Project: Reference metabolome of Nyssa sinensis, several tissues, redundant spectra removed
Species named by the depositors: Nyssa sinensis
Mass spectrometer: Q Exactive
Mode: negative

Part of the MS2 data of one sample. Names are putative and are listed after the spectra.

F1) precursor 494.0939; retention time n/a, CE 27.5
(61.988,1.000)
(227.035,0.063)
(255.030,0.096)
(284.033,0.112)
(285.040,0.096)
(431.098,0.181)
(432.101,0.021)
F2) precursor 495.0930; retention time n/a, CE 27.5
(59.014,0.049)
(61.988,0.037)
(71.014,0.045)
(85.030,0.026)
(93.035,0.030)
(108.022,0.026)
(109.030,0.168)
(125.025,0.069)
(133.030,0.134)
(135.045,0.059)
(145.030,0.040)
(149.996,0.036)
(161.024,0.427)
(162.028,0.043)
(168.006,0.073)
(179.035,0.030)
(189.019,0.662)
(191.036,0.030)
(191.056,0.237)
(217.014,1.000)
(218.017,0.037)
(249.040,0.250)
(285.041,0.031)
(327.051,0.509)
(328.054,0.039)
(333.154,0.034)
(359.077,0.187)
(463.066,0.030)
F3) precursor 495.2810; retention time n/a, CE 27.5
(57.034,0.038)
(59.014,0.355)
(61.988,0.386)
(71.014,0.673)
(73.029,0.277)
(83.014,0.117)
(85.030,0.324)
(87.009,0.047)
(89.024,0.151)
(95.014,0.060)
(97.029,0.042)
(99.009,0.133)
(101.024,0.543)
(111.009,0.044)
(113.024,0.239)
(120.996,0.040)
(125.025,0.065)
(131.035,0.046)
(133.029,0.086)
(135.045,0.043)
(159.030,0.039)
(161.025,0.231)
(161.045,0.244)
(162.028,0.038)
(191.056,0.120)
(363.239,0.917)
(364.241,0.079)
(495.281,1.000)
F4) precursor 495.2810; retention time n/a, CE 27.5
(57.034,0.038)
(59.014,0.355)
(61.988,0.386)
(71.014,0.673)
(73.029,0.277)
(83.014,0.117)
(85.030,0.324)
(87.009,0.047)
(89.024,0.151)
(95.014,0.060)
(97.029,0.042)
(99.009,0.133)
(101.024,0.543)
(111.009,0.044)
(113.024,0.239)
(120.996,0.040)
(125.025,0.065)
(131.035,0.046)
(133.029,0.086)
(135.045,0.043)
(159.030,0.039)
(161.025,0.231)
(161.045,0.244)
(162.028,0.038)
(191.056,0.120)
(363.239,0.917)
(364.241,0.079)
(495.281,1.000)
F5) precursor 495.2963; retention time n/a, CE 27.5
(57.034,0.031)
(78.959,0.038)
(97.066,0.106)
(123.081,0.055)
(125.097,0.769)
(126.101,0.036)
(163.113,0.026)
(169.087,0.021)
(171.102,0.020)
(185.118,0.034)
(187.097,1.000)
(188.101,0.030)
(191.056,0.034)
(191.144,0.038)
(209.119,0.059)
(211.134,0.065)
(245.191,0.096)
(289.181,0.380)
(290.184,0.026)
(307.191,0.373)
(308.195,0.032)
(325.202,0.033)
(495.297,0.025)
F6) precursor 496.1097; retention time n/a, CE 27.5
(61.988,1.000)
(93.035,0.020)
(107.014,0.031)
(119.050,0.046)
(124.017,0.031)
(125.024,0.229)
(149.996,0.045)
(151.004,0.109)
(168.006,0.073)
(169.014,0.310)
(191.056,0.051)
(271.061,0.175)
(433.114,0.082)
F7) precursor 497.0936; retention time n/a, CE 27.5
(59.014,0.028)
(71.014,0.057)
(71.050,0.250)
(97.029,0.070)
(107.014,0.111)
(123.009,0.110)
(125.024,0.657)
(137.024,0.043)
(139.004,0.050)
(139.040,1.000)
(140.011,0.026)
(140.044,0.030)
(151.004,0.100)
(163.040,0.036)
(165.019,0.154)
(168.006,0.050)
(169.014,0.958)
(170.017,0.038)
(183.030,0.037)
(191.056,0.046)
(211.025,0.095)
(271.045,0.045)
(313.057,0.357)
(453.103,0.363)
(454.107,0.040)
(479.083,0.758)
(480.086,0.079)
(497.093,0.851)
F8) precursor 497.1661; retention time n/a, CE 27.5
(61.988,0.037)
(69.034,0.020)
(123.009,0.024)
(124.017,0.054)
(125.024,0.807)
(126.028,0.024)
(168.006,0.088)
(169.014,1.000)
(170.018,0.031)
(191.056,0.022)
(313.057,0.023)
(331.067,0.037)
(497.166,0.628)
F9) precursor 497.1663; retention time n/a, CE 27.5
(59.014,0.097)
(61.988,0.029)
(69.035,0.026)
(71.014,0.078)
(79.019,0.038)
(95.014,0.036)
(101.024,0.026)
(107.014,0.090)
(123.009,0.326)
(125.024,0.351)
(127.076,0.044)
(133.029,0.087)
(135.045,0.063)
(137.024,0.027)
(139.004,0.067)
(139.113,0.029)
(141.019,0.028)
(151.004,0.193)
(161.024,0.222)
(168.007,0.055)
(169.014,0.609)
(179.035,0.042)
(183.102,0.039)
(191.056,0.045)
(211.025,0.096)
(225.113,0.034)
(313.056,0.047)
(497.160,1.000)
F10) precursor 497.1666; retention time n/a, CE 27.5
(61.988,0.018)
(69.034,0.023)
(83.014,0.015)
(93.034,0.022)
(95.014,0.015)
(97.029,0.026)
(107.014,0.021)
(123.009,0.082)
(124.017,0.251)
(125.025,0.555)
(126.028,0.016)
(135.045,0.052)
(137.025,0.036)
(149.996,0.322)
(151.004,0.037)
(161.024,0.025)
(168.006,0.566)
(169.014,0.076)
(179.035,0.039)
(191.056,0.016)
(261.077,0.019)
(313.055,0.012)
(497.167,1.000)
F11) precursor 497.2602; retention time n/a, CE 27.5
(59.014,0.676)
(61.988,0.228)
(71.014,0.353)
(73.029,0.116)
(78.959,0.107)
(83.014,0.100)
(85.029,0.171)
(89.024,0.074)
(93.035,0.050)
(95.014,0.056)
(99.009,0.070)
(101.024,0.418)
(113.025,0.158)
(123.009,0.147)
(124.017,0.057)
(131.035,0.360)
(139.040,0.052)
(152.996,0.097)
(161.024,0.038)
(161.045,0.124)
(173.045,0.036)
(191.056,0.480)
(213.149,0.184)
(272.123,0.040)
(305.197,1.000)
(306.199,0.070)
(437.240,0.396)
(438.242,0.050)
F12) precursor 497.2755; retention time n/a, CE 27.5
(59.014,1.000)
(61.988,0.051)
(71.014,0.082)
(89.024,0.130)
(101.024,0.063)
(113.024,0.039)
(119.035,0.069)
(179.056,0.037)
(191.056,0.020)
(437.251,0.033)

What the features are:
F1 (494.0939): The ion is best explained as C21H20NO13-.
F2 (495.0930): Ion formula probably C25H19O11-.
F3 (495.2810): The ion is C23H43O11-. Likely class: Fatty Acyls.
F4 (495.2810): The ion is C23H43O11-.
F5 (495.2963): The ion is C27H43O8-.
F6 (496.1097): The ion is best explained as C21H22NO13-.
F7 (497.0936): Likely formula C21H22O14 ([M-H]-, ion C21H21O14-).
F8 (497.1661): cypellocarpin A, C23H30O12, [M-H]-, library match (level 2). SMILES CC(C)(O)C1CC=C(C(=O)OCC2OC(Oc3cc(C(=O)O)cc(O)c3O)C(O)C(O)C2O)CC1 Alternative with the same formula: Eucalmaidin B (CC(C)(O)C1CC=C(C(=O)OCC2OC(Oc3c(O)cc(C(=O)O)cc3O)C(O)C(O)C2O)CC1).
F9 (497.1663): C23H30O12, [M-H]-: Eucalmaidin B or an isomer (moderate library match). CC(C)(O)C1CC=C(C(=O)OCC2OC(Oc3c(O)cc(C(=O)O)cc3O)C(O)C(O)C2O)CC1
F10 (497.1666): Tentative: cypellocarpin A (C23H30O12, [M-H]-), CC(C)(O)C1CC=C(C(=O)OCC2OC(Oc3cc(C(=O)O)cc(O)c3O)C(O)C(O)C2O)CC1, or a close isomer.
F11 (497.2602): The ion is C22H41O12-.
F12 (497.2755): Ion formula probably C26H41O9-.
